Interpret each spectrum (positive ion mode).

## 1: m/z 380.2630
111.043   29 <C6H7O2+>
113.054   6
129.054   25 <C6H9O3+>
145.122   7 <C8H17O2+>
153.080   6
155.067   7
157.086   8 <C8H13O3+>
163.130   46 <C8H19O3+>
164.136   7
183.098   10
201.110   100 <C10H17O4+>
202.115   10
217.104   23
245.136   52
246.139   8
255.160   16
273.169   15
291.184   8
345.227   44 <C18H33O6+ (loss of H2O + NH3)>
346.228   9
363.234   31 <C18H35O7+ (loss of NH3)>
364.244   7
Assignment: Ion C18H38NO7+, likely [M+NH4]+ of C18H34O7; structure open. Confidence 0.96. Eluted at 4.7 min.

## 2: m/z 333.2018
105.032   39
106.038   6
106.059   5
135.080   5 <C9H11O+>
149.058   100
150.060   8
167.067   7 <C7H12NaO3+>
174.099   5
178.119   6
195.167   6
204.054   6
212.246   6
223.095   7
246.107   6
250.250   5
273.059   6
277.105   5
293.134   5
316.282   16
317.283   12
331.190   11
333.202   21 <C18H30NaO4+ precursor>
Assignment: The ion is C18H30NaO4+. Another ion of the same compound would help confirm this. Confidence 0.93. Eluted at 4.8 min.

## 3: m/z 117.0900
87.045   4 <C4H7O2+ (loss of C2H6)>
89.058   15 <C4H9O2+ (loss of C2H4)>
97.063   6
101.057   3
110.975   5
115.050   4
117.089   100 <C6H13O2+ precursor>
Assignment: Ion C6H13O2+, likely [M+H]+ of C6H12O2; structure open. Confidence 0.96. Eluted at 3.4 min.
Ranked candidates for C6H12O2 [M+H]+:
- 15% 2-Methylvaleric Acid, CCCC(C)C(=O)O
- 9% Ethyl isobutyrate, CCOC(=O)C(C)C
- 8% Butyl acetate, CCCCOC(C)=O
- 6% Pentyl formate, CCCCCOC=O
- 6% 4-Methylvaleric acid, CC(C)CCC(=O)O
- 56% none of these

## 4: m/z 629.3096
107.048   8 <C7H7O+>
132.052   8
133.100   11 <C10H13+>
145.099   12 <C11H13+>
149.060   35 <C9H9O2+>
170.105   8
199.076   16 <C13H11O2+>
209.080   18 <C11H13O4+>
211.073   64 <C14H11O2+>
212.078   24
225.090   29 <C15H13O2+>
233.087   13
237.092   26 <C16H13O2+>
241.084   17 <C15H13O3+>
253.124   8 <C10H21O7+>
279.136   100 <C19H19O2+>
280.141   26
297.147   100 <C19H21O3+>
298.147   34
315.158   44 <C19H23O4+>
316.158   13
365.131   29
Assignment: The ion is C38H45O8+. Confidence 0.96. Eluted at 3.4 min.

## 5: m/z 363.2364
105.032   23 <C7H5O+>
107.071   12 <C4H11O3+>
111.043   20 <C6H7O2+>
129.052   24
139.119   9
145.121   21 <C8H17O2+>
155.069   27 <C8H11O3+>
163.074   30 <C10H11O2+>
163.131   21 <C8H19O3+>
164.077   14
201.111   100 <C10H17O4+>
202.110   15
203.019   9
217.106   19 <C10H17O5+>
227.074   12
245.135   75 <C12H21O5+>
251.048   19
265.115   15
345.224   26 <C18H33O6+ (loss of H2O)>
346.223   14
361.235   19
363.240   14 <C18H35O7+ precursor>
Assignment: Ion C18H35O7+, likely [M+H]+ of C18H34O7; structure open. Confidence 0.95. Eluted at 4.7 min.

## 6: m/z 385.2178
105.033   13 <C7H5O+>
105.066   3
114.101   3
149.057   42 <C7H10NaO2+>
150.060   7
154.080   3
161.094   5
167.072   3
177.093   6
179.107   10 <C11H15O2+>
180.106   3
201.110   6
210.108   4
241.071   3
245.135   8
277.059   3
283.211   3
288.158   3
304.131   4
325.114   3
383.203   30
385.217   100 <C18H34NaO7+ precursor>
Assignment: Ion C18H34NaO7+, likely [M+Na]+ of C18H34O7; structure open. Another ion of the same compound would help confirm this. Confidence 0.92. Eluted at 4.7 min.

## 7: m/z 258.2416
93.058   7
106.032   6
109.096   7
120.023   6
121.057   6
125.098   7
133.087   8
135.076   8
147.093   6
163.076   6
183.174   13 <C12H23O+ (loss of C3H9NO)>
184.067   7
185.182   7
207.141   7
209.040   8
240.230   100 <C15H30NO+ (loss of H2O)>
240.264   14
241.216   27 <C15H29O2+ (loss of NH3)>
242.251   7
243.214   8
256.263   13
258.241   71 <C15H32NO2+ precursor>
Assignment: The ion is C15H32NO2+. Confidence 0.98. Eluted at 5.5 min.

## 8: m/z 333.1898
101.060   12 <C5H9O2+>
105.032   10 <C7H5O+>
111.042   8 <C6H7O2+>
115.074   100 <C6H11O2+>
116.077   15
129.054   11 <C6H9O3+>
149.060   36 <C9H9O2+>
150.060   5
183.099   10 <C10H15O3+>
201.111   43 <C10H17O4+>
202.113   6
203.116   3
236.086   5
273.166   24 <C14H25O5+ (loss of C2H4O2)>
274.171   4
315.176   14 <C16H27O6+ (loss of H2O)>
331.115   4
Assignment: Ion C16H29O7+, likely [M+H]+ of C16H28O7; structure open. Confidence 0.93. Eluted at 4.2 min.

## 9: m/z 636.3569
101.059   18 <C5H9O2+>
109.100   5 <C8H13+>
111.043   36 <C6H7O2+>
129.053   22 <C6H9O3+>
201.111   83 <C10H17O4+>
202.113   14
273.167   34 <C14H25O5+>
274.171   7
401.215   62 <C20H33O8+>
402.221   18
403.218   5
429.234   5
473.274   28 <C24H41O9+>
474.267   5 <C23H40NO9+>
491.285   8 <C24H43O10+>
529.265   16
601.321   100 <C30H49O12+ (loss of H2O + NH3)>
602.325   38
603.324   8
619.333   31 <C30H51O13+ (loss of NH3)>
620.337   16
636.357   24 <C30H54NO13+ precursor>
Assignment: Ion C30H54NO13+, likely [M+NH4]+ of C30H50O13; structure open. Confidence 0.98. Eluted at 5.1 min.
Ranked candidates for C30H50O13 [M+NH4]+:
- 10% O=C(O)CCCCC(=O)OCCCCOC(=O)CCCCC(=O)OCCCCOC(=O)CCCCC(=O)OCCCCO (in silico)
- 90% none of these

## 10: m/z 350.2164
105.032   6 <C7H5O+>
111.043   10 <C6H7O2+>
115.074   100 <C6H11O2+>
116.077   4
117.100   3
129.057   6
201.110   44 <C10H17O4+>
202.112   8
227.133   3
251.107   4
273.168   22 <C14H25O5+ (loss of C2H7NO2)>
275.152   3
315.177   15 <C16H27O6+ (loss of H2O + NH3)>
316.191   6
333.190   6 <C16H29O7+ (loss of NH3)>
348.190   5
Assignment: Ion C16H32NO7+, likely [M+NH4]+ of C16H28O7; structure open. Confidence 0.92. Eluted at 4.2 min.

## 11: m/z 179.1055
97.989   1
103.052   1 <C8H7+ (loss of C3H8O2)>
105.032   2 <C7H5O+ benzoyl>
105.070   1 <C8H9+ (loss of C3H6O2)>
117.067   1
118.077   1
123.043   17 <C7H7O2+ (loss of C4H8)>
124.046   2
129.017   1
141.047   1
145.096   1
146.071   1
161.095   11 <C11H13O+ (loss of H2O)>
162.099   1
164.079   1
165.040   1
170.046   1
177.089   2
179.106   100 <C11H15O2+ precursor>
Assignment: 4-tert-Butylbenzoic acid, CC(C)(C)c1ccc(C(=O)O)cc1; C11H14O2, [M+H]+. No standard was run. Class: Benzene and substituted derivatives. Confidence 0.91. Eluted at 4.7 min.
Ranked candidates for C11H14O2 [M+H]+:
- 91% 4-tert-Butylbenzoic acid, CC(C)(C)c1ccc(C(=O)O)cc1
- 9% none of these

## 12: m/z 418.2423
101.058   5 <C5H9O2+>
111.043   12 <C6H7O2+>
129.054   6 <C6H9O3+>
183.101   6 <C10H15O3+>
201.111   58 <C10H17O4+>
202.115   5
217.084   3
255.156   7 <C14H23O4+>
311.149   3
329.157   19 <C16H25O7+ (loss of C4H11NO)>
330.163   4
401.216   100 <C20H33O8+ (loss of NH3)>
402.218   20
418.244   7 <C20H36NO8+ precursor>
Assignment: The ion is C20H36NO8+. Class: Carboxylic acids and derivatives. Confidence 1.00. Eluted at 5.0 min.

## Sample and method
Organism or sample type: Homo sapiens
Mass spectrometer: maXis
Preparation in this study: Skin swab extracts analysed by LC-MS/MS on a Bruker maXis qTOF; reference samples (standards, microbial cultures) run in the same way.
Run details: material: skin swab
Dataset: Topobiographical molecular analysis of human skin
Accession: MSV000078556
